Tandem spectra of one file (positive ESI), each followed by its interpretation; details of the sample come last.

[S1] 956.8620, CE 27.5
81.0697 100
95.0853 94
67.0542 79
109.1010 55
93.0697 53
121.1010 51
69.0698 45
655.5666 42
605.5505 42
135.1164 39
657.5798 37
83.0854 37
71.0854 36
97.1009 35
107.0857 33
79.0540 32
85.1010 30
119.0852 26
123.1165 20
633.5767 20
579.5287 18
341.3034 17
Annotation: Level 3: TG 58:4 | C61H110O6 | [M+NH4]+.
Fragment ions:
- 657.5798: C43H77O4+
- 655.5666: C43H75O4+
- 605.5505: C39H73O4+
- 341.3034: C21H41O3+
- 135.1164: C10H15+
- 123.1165: C9H15+
- 121.1010: C9H13+
- 119.0852: C9H11+
- 109.1010: C8H13+
- 107.0857: C8H11+
- 97.1009: C7H13+
- 95.0853: C7H11+
- 93.0697: C7H9+
- 85.1010: C6H13+
- 83.0854: C6H11+
- 81.0697: C6H9+
- 79.0540: C6H7+
- 71.0854: C5H11+
- 69.0698: C5H9+
- 67.0542: C5H7+

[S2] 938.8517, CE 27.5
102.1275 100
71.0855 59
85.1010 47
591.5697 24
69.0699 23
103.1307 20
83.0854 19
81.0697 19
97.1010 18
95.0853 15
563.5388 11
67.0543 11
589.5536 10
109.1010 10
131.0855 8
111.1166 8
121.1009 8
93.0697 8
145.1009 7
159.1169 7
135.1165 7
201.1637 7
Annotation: Composition C61H112NO5+; not identified further. This ion alone may not settle the call. Confidence 0.91.
Fragment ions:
- 591.5697: C39H75O3+
- 589.5536: C39H73O3+
- 563.5388: C37H71O3+
- 201.1637: C15H21+
- 159.1169: C12H15+
- 145.1009: C11H13+
- 135.1165: C10H15+
- 131.0855: C10H11+
- 121.1009: C9H13+
- 111.1166: C8H15+
- 109.1010: C8H13+
- 102.1275: C6H16N+
- 97.1010: C7H13+
- 95.0853: C7H11+
- 93.0697: C7H9+
- 85.1010: C6H13+
- 83.0854: C6H11+
- 81.0697: C6H9+
- 71.0855: C5H11+
- 69.0699: C5H9+
- 67.0543: C5H7+

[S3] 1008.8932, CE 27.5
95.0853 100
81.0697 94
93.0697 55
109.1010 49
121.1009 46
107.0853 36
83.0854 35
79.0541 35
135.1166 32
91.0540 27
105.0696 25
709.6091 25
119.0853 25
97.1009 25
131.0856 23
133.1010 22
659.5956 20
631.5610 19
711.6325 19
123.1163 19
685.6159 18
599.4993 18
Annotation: Composition C65H118NO6+; not identified further. Likely class: Glycerolipids. Confidence 0.99.
Fragment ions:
- 659.5956: C43H79O4+
- 135.1166: C10H15+
- 133.1010: C10H13+
- 131.0856: C10H11+
- 123.1163: C9H15+
- 121.1009: C9H13+
- 119.0853: C9H11+
- 109.1010: C8H13+
- 107.0853: C8H11+
- 105.0696: C8H9+
- 97.1009: C7H13+
- 95.0853: C7H11+
- 93.0697: C7H9+
- 91.0540: C7H7+
- 83.0854: C6H11+
- 81.0697: C6H9+
- 79.0541: C6H7+

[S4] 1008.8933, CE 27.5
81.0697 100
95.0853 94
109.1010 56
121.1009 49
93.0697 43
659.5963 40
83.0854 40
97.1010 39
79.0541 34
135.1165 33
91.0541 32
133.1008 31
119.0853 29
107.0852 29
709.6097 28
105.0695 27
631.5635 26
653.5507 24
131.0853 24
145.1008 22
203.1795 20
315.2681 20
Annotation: Level 3: TG 62:6 | C65H114O6 | [M+NH4]+. Sum composition; the individual chains are not resolved.
Fragment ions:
- 709.6097: C47H81O4+
- 659.5963: C43H79O4+
- 653.5507: C43H73O4+
- 631.5635: C41H75O4+
- 315.2681: C22H35O+
- 203.1795: C15H23+
- 145.1008: C11H13+
- 135.1165: C10H15+
- 133.1008: C10H13+
- 131.0853: C10H11+
- 121.1009: C9H13+
- 119.0853: C9H11+
- 109.1010: C8H13+
- 107.0852: C8H11+
- 105.0695: C8H9+
- 97.1010: C7H13+
- 95.0853: C7H11+
- 93.0697: C7H9+
- 91.0541: C7H7+
- 83.0854: C6H11+
- 81.0697: C6H9+
- 79.0541: C6H7+

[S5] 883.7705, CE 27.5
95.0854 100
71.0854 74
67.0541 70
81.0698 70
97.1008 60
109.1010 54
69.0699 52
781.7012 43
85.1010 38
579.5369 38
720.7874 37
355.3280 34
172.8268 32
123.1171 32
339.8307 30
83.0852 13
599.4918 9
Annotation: Ion C55H104NaO6+, likely [M+Na]+ of C55H104O6; structure open. Likely class: Glycerolipids. Confidence 0.92.
Fragment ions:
- 781.7012: C50H94NaO4+
- 123.1171: C9H15+
- 109.1010: C8H13+
- 97.1008: C7H13+
- 95.0854: C7H11+
- 85.1010: C6H13+
- 83.0852: C6H11+
- 81.0698: C6H9+
- 71.0854: C5H11+
- 69.0699: C5H9+
- 67.0541: C5H7+

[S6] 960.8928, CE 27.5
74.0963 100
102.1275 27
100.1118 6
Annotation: Composition C61H118NO6+; not identified further. Confidence 0.92.

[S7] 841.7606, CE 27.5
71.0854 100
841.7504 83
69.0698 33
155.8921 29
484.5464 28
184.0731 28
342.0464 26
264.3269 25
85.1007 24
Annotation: Tentative composition C53H102NaO5+.
Fragment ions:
- 841.7504: C53H102NaO5+ (precursor)
- 85.1007: C6H13+
- 71.0854: C5H11+
- 69.0698: C5H9+

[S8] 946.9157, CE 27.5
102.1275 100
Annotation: Unassigned.

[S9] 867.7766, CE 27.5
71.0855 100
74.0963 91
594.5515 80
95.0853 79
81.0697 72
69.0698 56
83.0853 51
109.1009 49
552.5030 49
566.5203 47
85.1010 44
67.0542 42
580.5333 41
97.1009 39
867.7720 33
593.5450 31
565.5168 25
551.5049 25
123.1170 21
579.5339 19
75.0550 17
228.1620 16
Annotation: Tentative composition C55H104NaO5+.
Fragment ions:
- 867.7720: C55H104NaO5+ (precursor)
- 593.5450: C36H74NaO4+
- 579.5339: C37H71O4+
- 123.1170: C9H15+
- 109.1009: C8H13+
- 97.1009: C7H13+
- 95.0853: C7H11+
- 85.1010: C6H13+
- 83.0853: C6H11+
- 81.0697: C6H9+
- 71.0855: C5H11+
- 69.0698: C5H9+
- 67.0542: C5H7+

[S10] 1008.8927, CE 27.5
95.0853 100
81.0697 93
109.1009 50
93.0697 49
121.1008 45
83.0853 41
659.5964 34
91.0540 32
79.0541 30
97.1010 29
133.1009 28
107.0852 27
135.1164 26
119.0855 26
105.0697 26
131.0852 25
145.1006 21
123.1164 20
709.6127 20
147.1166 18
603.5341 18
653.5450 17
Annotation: Composition C65H118NO6+; not identified further. Likely class: Glycerolipids. Confidence 0.99.
Fragment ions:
- 709.6127: C47H81O4+
- 659.5964: C43H79O4+
- 603.5341: C39H71O4+
- 147.1166: C11H15+
- 145.1006: C11H13+
- 135.1164: C10H15+
- 133.1009: C10H13+
- 131.0852: C10H11+
- 123.1164: C9H15+
- 121.1008: C9H13+
- 119.0855: C9H11+
- 109.1009: C8H13+
- 107.0852: C8H11+
- 105.0697: C8H9+
- 97.1010: C7H13+
- 95.0853: C7H11+
- 93.0697: C7H9+
- 91.0540: C7H7+
- 83.0853: C6H11+
- 81.0697: C6H9+
- 79.0541: C6H7+

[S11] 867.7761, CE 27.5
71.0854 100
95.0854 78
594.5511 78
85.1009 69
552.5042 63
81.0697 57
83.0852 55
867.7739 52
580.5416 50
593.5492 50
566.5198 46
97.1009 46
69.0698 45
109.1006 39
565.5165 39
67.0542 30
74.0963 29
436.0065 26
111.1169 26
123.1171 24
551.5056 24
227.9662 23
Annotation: Tentative composition C55H104NaO5+.
Fragment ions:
- 867.7739: C55H104NaO5+ (precursor)
- 593.5492: C38H73O4+
- 123.1171: C9H15+
- 111.1169: C8H15+
- 109.1006: C8H13+
- 97.1009: C7H13+
- 95.0854: C7H11+
- 85.1009: C6H13+
- 83.0852: C6H11+
- 81.0697: C6H9+
- 71.0854: C5H11+
- 69.0698: C5H9+
- 67.0542: C5H7+

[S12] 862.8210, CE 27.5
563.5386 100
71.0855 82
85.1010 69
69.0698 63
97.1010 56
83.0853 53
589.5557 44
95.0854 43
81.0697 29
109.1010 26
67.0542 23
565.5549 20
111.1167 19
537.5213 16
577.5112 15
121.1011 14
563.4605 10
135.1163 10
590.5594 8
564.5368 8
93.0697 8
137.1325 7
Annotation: Ion C55H108NO5+, likely [M+NH4]+ of C55H104O5; structure open. Likely class: Glycerolipids. Confidence 0.98.
Fragment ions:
- 589.5557: C39H73O3+
- 565.5549: C37H73O3+
- 563.5386: C37H71O3+
- 137.1325: C10H17+
- 135.1163: C10H15+
- 121.1011: C9H13+
- 111.1167: C8H15+
- 109.1010: C8H13+
- 97.1010: C7H13+
- 95.0854: C7H11+
- 93.0697: C7H9+
- 85.1010: C6H13+
- 83.0853: C6H11+
- 81.0697: C6H9+
- 71.0855: C5H11+
- 69.0698: C5H9+
- 67.0542: C5H7+
